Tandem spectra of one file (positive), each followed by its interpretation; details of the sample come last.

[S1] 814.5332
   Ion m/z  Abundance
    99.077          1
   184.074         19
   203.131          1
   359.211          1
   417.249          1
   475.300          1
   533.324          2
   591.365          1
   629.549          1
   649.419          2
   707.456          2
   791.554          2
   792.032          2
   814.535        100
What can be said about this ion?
Formula only (level 4): ion C47H77NO8P+; adduct uncertain. Retention 10.6 min.
Assigned peaks: m/z 814.535 precursor | m/z 649.419 C37H62O7P+ | m/z 629.549 C41H73O4+ | m/z 184.074 C5H15NO4P+

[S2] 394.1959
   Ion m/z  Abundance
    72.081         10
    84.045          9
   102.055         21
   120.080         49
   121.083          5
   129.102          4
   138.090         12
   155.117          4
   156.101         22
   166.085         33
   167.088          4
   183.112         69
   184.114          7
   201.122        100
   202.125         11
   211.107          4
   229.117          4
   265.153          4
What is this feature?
Neutral formula C19H27N3O6 ([M+H]+); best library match Glu-Val-Phe, SMILES CC(C)C(NC(=O)C(N)CCC(=O)O)C(=O)NC(Cc1ccccc1)C(=O)O. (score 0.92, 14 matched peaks). Retention 3.2 min.
Assigned peaks: m/z 265.153 C14H21N2O3+ | m/z 229.117 C10H17N2O4+ | m/z 211.107 C10H15N2O3+ | m/z 201.122 C9H17N2O3+ | m/z 183.112 C9H15N2O2+ | m/z 166.085 C9H12NO2+ | m/z 156.101 C8H14NO2+ | m/z 155.117 C8H15N2O+ | m/z 138.090 C8H12NO+ | m/z 120.080 C8H10N+ phenylalanine immonium | m/z 102.055 C4H8NO2+ | m/z 84.045 C4H6NO+ | m/z 72.081 C4H10N+ valine immonium

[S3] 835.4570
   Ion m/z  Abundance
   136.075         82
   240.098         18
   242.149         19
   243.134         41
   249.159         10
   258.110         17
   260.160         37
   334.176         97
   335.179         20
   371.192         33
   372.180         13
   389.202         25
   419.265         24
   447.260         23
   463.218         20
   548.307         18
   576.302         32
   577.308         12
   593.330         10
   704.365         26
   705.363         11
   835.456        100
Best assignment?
Ion C39H63N8O12+, likely [M+H]+ of C39H62N8O12; structure open. Confidence 0.97. Retention 4.3 min.
Assigned peaks: m/z 835.456 precursor | m/z 705.363 C37H49N6O8+ | m/z 258.110 C11H12N7O+ | m/z 249.159 C14H21N2O2+ | m/z 242.149 C11H20N3O3+ | m/z 136.075 C8H10NO+

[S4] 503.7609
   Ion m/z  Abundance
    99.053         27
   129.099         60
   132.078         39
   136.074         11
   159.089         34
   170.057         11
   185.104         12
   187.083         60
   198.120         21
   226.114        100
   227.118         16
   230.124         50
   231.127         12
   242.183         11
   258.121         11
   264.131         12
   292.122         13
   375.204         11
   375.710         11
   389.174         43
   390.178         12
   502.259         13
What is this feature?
Unknown. Retention 3.9 min.

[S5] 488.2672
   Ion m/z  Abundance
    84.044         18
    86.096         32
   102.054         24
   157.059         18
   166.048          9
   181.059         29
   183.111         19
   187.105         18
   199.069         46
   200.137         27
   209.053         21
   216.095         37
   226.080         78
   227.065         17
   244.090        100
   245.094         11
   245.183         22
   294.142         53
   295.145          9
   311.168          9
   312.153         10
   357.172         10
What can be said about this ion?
Ion C21H38N5O8+, likely [M+H]+ of C21H37N5O8; structure open. Confidence 0.96. Retention 3.6 min.
Assigned peaks: m/z 312.153 C14H22N3O5+ | m/z 311.168 C13H27O8+ | m/z 227.065 C9H11N2O5+ | m/z 183.111 C7H13N5O+• | m/z 102.054 C4H8NO2+ | m/z 86.096 C5H12N+ | m/z 84.044 C4H6NO+

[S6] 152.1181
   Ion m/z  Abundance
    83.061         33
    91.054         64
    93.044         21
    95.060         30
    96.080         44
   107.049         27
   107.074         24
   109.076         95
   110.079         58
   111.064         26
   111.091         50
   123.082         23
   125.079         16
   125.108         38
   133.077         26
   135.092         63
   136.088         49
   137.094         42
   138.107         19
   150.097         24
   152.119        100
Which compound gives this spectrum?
The ion is C8H14N3+. Confidence 0.90. Retention 13.2 min.
Assigned peaks: m/z 152.119 precursor | m/z 137.094 C7H11N3+• | m/z 135.092 C8H11N2+ | m/z 125.108 C7H13N2+ | m/z 111.091 C6H11N2+ | m/z 109.076 C6H9N2+ | m/z 96.080 C6H10N+ | m/z 95.060 C5H7N2+ | m/z 93.044 C5H5N2+ | m/z 91.054 C7H7+ | m/z 83.061 C4H7N2+

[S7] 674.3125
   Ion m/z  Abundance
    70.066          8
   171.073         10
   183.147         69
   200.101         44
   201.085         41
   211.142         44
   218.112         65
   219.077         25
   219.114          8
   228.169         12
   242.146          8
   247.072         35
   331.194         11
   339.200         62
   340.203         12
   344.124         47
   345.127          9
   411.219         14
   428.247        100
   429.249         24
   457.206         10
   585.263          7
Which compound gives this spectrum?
Ion C28H48N7O10S+, likely [M+H]+ of C28H47N7O10S; structure open. Confidence 0.95. Retention 3.5 min.
Assigned peaks: m/z 242.146 C6H20N5O5+ | m/z 219.077 C11H11N2O3+ | m/z 211.142 C9H17N5O+• | m/z 201.085 C6H11N5O3+• | m/z 70.066 C4H8N+

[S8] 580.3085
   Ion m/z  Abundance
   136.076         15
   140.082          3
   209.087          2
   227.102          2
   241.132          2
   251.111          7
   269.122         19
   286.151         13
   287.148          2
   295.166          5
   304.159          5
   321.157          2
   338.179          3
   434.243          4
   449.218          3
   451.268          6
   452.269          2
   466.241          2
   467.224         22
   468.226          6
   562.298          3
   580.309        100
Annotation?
Ion C26H42N7O8+, likely [M+H]+ of C26H41N7O8; structure open. Confidence 0.99. Retention 2.7 min.
Ranked candidates for C26H41N7O8 [M+H]+: CC(C)CC(NC(=O)C(Cc1ccc(O)cc1)NC(=O)C(CCCNC(=N)N)NC(=O)C(N)CCC(=O)O)C(=O)O (in silico) 7% | CCC(C)C(NC(=O)C(Cc1ccc(O)cc1)NC(=O)C(CCCNC(=N)N)NC(=O)C(N)CCC(=O)O)C(=O)O (in silico) 6% | something else 87%
Assigned peaks: m/z 580.309 precursor | m/z 562.298 C26H40N7O7+ | m/z 467.224 C20H31N6O7+ | m/z 269.122 C10H21O8+ | m/z 251.111 C10H19O7+ | m/z 227.102 C10H15N2O4+ | m/z 209.087 C5H13N4O5+ | m/z 140.082 C6H10N3O+ | m/z 136.076 C8H10NO+

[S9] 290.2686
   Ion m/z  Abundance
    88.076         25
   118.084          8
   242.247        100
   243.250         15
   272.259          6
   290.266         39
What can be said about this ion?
Ion C16H36NO3+, likely [M+H]+ of C16H35NO3; structure open. Confidence 0.81. Retention 5.8 min.
Ranked candidates for C16H35NO3 [M+H]+: N,N-bis(2-hydroxyethyl)dodecan-1-amine oxide, CCCCCCCCCCCC[N+]([O-])(CCO)CCO 46% | something else 54%
Assigned peaks: m/z 290.266 precursor | m/z 272.259 C16H34NO2+ | m/z 242.247 C15H32NO+ | m/z 88.076 C4H10NO+

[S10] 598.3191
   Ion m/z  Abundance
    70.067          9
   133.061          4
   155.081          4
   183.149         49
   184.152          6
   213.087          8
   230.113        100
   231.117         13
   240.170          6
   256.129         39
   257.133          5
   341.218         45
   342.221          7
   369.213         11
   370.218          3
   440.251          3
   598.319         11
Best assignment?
Ion C26H44N7O9+, likely [M+H]+ of C26H43N7O9; structure open. Class: Polypeptides. Confidence 0.97. Retention 3.1 min.
Ranked candidates for C26H43N7O9 [M+H]+: CCC(C)C(NC(=O)C1CCCN1C(=O)CNC(=O)C(N)C(C)O)C(=O)N1CCCC1C(=O)NC(CC(N)=O)C(=O)O (in silico) 15% | something else 85%
Assigned peaks: m/z 598.319 precursor | m/z 240.170 C12H22N3O2+ | m/z 183.149 C10H19N2O+ | m/z 155.081 C7H11N2O2+ | m/z 133.061 C4H9N2O3+

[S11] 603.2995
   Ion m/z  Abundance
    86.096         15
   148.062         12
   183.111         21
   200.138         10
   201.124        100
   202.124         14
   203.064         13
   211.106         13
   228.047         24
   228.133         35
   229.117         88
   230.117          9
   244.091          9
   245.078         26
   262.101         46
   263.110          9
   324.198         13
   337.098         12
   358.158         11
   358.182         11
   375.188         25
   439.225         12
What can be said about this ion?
Ion C25H43N6O11+, likely [M+H]+ of C25H42N6O11; structure open. Confidence 0.99. Retention 2.1 min.
Assigned peaks: m/z 358.182 C12H28N3O9+ | m/z 337.098 C10H17N4O9+ | m/z 244.091 C9H14N3O5+ | m/z 230.117 C14H16NO2+ | m/z 229.117 C10H17N2O4+ | m/z 228.133 C10H18N3O3+ | m/z 211.106 C10H15N2O3+ | m/z 203.064 C5H9N5O4+• | m/z 201.124 C9H17N2O3+ | m/z 200.138 C9H18N3O2+ | m/z 183.111 C7H13N5O+• | m/z 148.062 C6H6N5+ | m/z 86.096 C5H12N+

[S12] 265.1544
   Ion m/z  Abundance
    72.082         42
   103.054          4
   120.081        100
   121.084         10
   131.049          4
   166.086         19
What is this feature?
The ion is C14H21N2O3+. Confidence 1.00. Retention 2.1 min.
Assigned peaks: m/z 166.086 C9H12NO2+ | m/z 120.081 C8H10N+ | m/z 103.054 C8H7+ | m/z 72.082 C4H10N+

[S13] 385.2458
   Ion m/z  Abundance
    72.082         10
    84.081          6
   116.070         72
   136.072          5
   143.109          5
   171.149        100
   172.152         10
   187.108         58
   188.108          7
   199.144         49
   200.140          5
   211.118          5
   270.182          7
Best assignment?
Ion C18H33N4O5+, likely [M+H]+ of C18H32N4O5; structure open. Confidence 0.99. Retention 1.8 min.
Ranked candidates for C18H32N4O5 [M+H]+: CC(NC(=O)C(NC(=O)C(N)C(C)C)C(C)C)C(=O)N1CCCC1C(=O)O (in silico) 22% | something else 78%
Assigned peaks: m/z 211.118 C9H15N4O2+ | m/z 199.144 C10H19N2O2+ | m/z 187.108 C8H15N2O3+ | m/z 171.149 C9H19N2O+ | m/z 116.070 C5H10NO2+ | m/z 84.081 C5H10N+

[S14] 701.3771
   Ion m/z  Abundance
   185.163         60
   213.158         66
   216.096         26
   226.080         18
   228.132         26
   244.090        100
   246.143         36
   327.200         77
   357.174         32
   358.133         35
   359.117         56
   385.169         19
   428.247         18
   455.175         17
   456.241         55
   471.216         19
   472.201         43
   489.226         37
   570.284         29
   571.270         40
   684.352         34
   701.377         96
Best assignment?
Ion C30H53N8O11+, likely [M+H]+ of C30H52N8O11; structure open. Class: Carboxylic acids and derivatives. Confidence 0.98. Retention 3.5 min.
Assigned peaks: m/z 701.377 precursor | m/z 684.352 C30H50N7O11+ | m/z 571.270 C24H39N6O10+ | m/z 570.284 C24H40N7O9+ | m/z 489.226 C14H33N8O11+ | m/z 455.175 C19H27N4O9+ | m/z 228.132 C8H16N6O2+• | m/z 216.096 C6H12N6O3+•

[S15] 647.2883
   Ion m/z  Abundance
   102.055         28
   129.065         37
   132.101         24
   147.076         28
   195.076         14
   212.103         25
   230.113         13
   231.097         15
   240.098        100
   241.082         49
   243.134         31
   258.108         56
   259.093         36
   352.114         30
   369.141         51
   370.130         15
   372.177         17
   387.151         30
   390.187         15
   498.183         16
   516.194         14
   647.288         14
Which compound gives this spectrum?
Ion C26H43N6O13+, likely [M+H]+ of C26H42N6O13; structure open. Confidence 0.99. Retention 2.0 min.
Ranked candidates for C26H42N6O13 [M+H]+: CC(C)CC(NC(=O)C(CCC(=O)O)NC(=O)C(CCC(=O)O)NC(=O)C(CCC(N)=O)NC(=O)C(N)CCC(=O)O)C(=O)O (in silico) 11% | CCC(C)C(NC(=O)C(CCC(=O)O)NC(=O)C(CCC(=O)O)NC(=O)C(CCC(N)=O)NC(=O)C(N)CCC(=O)O)C(=O)O (in silico) 8% | something else 81%
Assigned peaks: m/z 647.288 precursor | m/z 390.187 C16H28N3O8+ | m/z 369.141 C15H21N4O7+ | m/z 352.114 C15H18N3O7+ | m/z 258.108 C10H16N3O5+ | m/z 240.098 C10H14N3O4+ | m/z 230.113 C9H16N3O4+ | m/z 212.103 C9H14N3O3+ | m/z 195.076 C9H11N2O3+ | m/z 147.076 C5H11N2O3+ | m/z 132.101 C6H14NO2+ | m/z 129.065 C5H9N2O2+ | m/z 102.055 C4H8NO2+

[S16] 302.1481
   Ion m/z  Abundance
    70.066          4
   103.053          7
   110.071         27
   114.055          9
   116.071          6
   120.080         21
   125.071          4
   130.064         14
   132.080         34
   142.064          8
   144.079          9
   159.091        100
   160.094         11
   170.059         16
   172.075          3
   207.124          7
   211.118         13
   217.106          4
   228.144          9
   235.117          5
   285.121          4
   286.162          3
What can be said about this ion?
The ion is C16H20N3O3+. Class: Carboxylic acids and derivatives. Confidence 1.00. Retention 3.3 min.
Assigned peaks: m/z 170.059 C11H8NO+ | m/z 159.091 C10H11N2+ | m/z 142.064 C10H8N+ | m/z 132.080 C9H10N+ | m/z 130.064 C9H8N+ | m/z 125.071 C6H9N2O+ | m/z 120.080 C8H10N+ | m/z 116.071 C5H10NO2+ | m/z 114.055 C5H8NO2+ | m/z 110.071 C5H8N3+

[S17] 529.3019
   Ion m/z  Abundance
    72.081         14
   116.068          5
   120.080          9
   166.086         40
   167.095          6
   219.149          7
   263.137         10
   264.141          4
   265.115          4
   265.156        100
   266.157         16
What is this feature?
The ion is C28H41N4O6+. Confidence 0.99. Retention 2.1 min.
Assigned peaks: m/z 265.156 C14H21N2O3+ | m/z 263.137 C14H19N2O3+ | m/z 219.149 C13H19N2O+ | m/z 166.086 C9H12NO2+ | m/z 120.080 C8H10N+ | m/z 72.081 C4H10N+

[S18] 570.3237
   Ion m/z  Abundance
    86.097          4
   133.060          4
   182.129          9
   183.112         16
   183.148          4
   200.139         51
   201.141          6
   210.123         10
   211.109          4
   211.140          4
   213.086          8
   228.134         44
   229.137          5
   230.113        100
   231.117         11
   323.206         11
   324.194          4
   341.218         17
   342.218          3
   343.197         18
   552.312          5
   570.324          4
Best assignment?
Ion C25H44N7O8+, likely [M+H]+ of C25H43N7O8; structure open. Confidence 0.98. Retention 3.0 min.
Assigned peaks: m/z 570.324 precursor | m/z 552.312 C25H42N7O7+ | m/z 343.197 C15H27N4O5+ | m/z 230.113 C9H16N3O4+ | m/z 228.134 C10H18N3O3+ | m/z 213.086 C9H13N2O4+ | m/z 210.123 C10H16N3O2+ | m/z 200.139 C9H18N3O2+ | m/z 183.148 C10H19N2O+ | m/z 183.112 C9H15N2O2+ | m/z 182.129 C9H16N3O+ | m/z 133.060 C4H9N2O3+

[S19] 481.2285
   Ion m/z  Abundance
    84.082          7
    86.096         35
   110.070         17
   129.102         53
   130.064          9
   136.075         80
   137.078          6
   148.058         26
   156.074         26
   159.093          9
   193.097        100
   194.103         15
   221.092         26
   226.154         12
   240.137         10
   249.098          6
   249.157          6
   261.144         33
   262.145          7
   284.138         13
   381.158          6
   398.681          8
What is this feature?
Ion C22H33N4O8+, likely [M+H]+ of C22H32N4O8; structure open. Confidence 0.90. Retention 3.0 min.
Ranked candidates for C22H32N4O8 [M+H]+: CC(C)CC(NC(=O)C(Cc1ccc(O)cc1)NC(=O)CN)C(=O)NC(CCC(=O)O)C(=O)O (in silico) 17% | something else 83%
Assigned peaks: m/z 284.138 C16H18N3O2+ | m/z 261.144 C11H21N2O5+ | m/z 226.154 C11H20N3O2+ | m/z 221.092 C11H13N2O3+ | m/z 193.097 C10H13N2O2+ | m/z 136.075 C8H10NO+ | m/z 130.064 C9H8N+ | m/z 129.102 C6H13N2O+ | m/z 110.070 C5H8N3+ | m/z 86.096 C5H12N+

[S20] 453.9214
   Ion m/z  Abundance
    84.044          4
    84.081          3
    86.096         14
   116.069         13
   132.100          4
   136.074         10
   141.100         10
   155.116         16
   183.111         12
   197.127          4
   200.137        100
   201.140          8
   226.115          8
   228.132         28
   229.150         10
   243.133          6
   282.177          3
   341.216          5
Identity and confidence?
Unassigned. Retention 3.8 min.

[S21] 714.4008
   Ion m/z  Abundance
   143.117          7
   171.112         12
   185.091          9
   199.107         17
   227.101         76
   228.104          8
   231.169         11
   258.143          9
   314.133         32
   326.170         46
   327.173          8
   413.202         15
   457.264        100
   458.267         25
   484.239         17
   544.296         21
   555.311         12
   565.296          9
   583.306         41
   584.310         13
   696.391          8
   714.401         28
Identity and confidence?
Ion C32H56N7O11+, likely [M+H]+ of C32H55N7O11; structure open. Confidence 0.92. Retention 4.0 min.
Assigned peaks: m/z 714.401 precursor | m/z 696.391 C32H54N7O10+ | m/z 583.306 C26H43N6O9+ | m/z 555.311 C25H43N6O8+ | m/z 544.296 C24H42N5O9+ | m/z 484.239 C21H34N5O8+ | m/z 231.169 C11H23N2O3+ | m/z 227.101 C10H15N2O4+ | m/z 199.107 C9H15N2O3+ | m/z 185.091 C8H13N2O3+ | m/z 171.112 C8H15N2O2+ | m/z 143.117 C7H15N2O+

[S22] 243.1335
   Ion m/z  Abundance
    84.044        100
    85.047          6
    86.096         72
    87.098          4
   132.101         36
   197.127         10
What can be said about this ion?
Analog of Pyroglutamylvaline (CC(C)C(NC(=O)C1CCC(=O)N1)C(=O)O); mass difference +14.0157, +CH2. Likely C11H18N2O4, observed as [M+H]+. Likely change: one more CH2 (methylated form or homolog). Treat the relationship as a lead only. Retention 3.0 min.
Assigned peaks: m/z 197.127 C10H17N2O2+ | m/z 132.101 C6H14NO2+ | m/z 86.096 C5H12N+ | m/z 84.044 C4H6NO+

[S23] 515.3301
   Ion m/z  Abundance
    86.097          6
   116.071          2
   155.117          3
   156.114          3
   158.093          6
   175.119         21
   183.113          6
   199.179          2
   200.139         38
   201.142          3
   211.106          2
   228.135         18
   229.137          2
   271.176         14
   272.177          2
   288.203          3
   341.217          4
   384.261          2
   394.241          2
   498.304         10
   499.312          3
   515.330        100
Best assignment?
Ion C22H43N8O6+, likely [M+H]+ of C22H42N8O6; structure open. Confidence 0.98. Retention 2.0 min.
Assigned peaks: m/z 515.330 precursor | m/z 498.304 C22H40N7O6+ | m/z 394.241 C14H32N7O6+ | m/z 384.261 C18H34N5O4+ | m/z 341.217 C16H29N4O4+ | m/z 288.203 C12H26N5O3+ | m/z 271.176 C12H23N4O3+ | m/z 228.135 C10H18N3O3+ | m/z 200.139 C9H18N3O2+ | m/z 199.179 C11H23N2O+ | m/z 183.113 C9H15N2O2+ | m/z 175.119 C6H15N4O2+ | m/z 158.093 C6H12N3O2+ | m/z 156.114 C7H14N3O+ | m/z 155.117 C8H15N2O+ | m/z 116.071 C5H10NO2+

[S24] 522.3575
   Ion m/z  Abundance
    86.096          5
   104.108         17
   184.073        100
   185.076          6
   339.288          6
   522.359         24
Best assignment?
LPC 18:1, C26H52NO7P, [M+H]+; lysophosphatidylcholine by its class-specific fragments. Retention 7.2 min.
Assigned peaks: m/z 522.359 precursor | m/z 339.288 C21H39O3+ | m/z 184.073 C5H15NO4P+ | m/z 104.108 C5H14NO+ | m/z 86.096 C5H12N+

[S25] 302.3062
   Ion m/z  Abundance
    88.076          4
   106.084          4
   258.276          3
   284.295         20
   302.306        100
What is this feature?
The ion is C18H40NO2+. Confidence 1.00. Retention 6.4 min.
Assigned peaks: m/z 302.306 precursor | m/z 284.295 C18H38NO+

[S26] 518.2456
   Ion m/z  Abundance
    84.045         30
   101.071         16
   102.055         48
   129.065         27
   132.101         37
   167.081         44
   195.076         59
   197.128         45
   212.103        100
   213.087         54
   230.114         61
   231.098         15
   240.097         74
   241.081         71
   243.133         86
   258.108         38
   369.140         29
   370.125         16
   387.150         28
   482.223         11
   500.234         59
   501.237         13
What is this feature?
Ion C21H36N5O10+, likely [M+H]+ of C21H35N5O10; structure open. Confidence 0.99. Retention 1.6 min.
Assigned peaks: m/z 500.234 C21H34N5O9+ | m/z 482.223 C21H32N5O8+ | m/z 387.150 C15H23N4O8+ | m/z 370.125 C15H20N3O8+ | m/z 369.140 C15H21N4O7+ | m/z 258.108 C10H16N3O5+ | m/z 243.133 C11H19N2O4+ | m/z 241.081 C10H13N2O5+ | m/z 240.097 C10H14N3O4+ | m/z 231.098 C9H15N2O5+ | m/z 230.114 C9H16N3O4+ | m/z 213.087 C9H13N2O4+ | m/z 212.103 C9H14N3O3+ | m/z 197.128 C10H17N2O2+ | m/z 195.076 C9H11N2O3+ | m/z 167.081 C8H11N2O2+ | m/z 132.101 C6H14NO2+ | m/z 129.065 C5H9N2O2+ | m/z 102.055 C4H8NO2+ | m/z 101.071 C4H9N2O+ | m/z 84.045 C4H6NO+

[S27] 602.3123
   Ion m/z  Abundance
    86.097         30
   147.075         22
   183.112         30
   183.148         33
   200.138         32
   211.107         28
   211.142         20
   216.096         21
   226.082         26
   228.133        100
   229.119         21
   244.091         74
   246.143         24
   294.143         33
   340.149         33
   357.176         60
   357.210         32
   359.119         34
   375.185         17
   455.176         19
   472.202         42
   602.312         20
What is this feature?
Ion C25H44N7O10+, likely [M+H]+ of C25H43N7O10; structure open. Confidence 0.98. Retention 3.3 min.
Assigned peaks: m/z 602.312 precursor | m/z 472.202 C19H30N5O9+ | m/z 455.176 C19H27N4O9+ | m/z 359.119 C13H19N4O8+ | m/z 340.149 C15H22N3O6+ | m/z 294.143 C14H20N3O4+ | m/z 228.133 C10H18N3O3+ | m/z 226.082 C9H12N3O4+ | m/z 216.096 C6H12N6O3+• | m/z 211.142 C9H17N5O+• | m/z 211.107 C10H15N2O3+ | m/z 200.138 C9H18N3O2+ | m/z 183.112 C9H15N2O2+ | m/z 147.075 C5H11N2O3+ | m/z 86.097 C5H12N+

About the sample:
Source given for the study: food fermentation metagenome
MS platform: maXis
Preparation in this study: Standard ethanol extraction; C18 reversed-phase UHPLC on a Bruker maXis Impact, positive polarity LC-MS/MS.
Sample: method: C18 RP-UHPLC, positive, maXis Impact; material: feta cheese; food category: Cheese_blend_of_milks_semi_hard_or_soft; extract: ethanol
Project: GFOP - Food - Plate7 cheese
Repository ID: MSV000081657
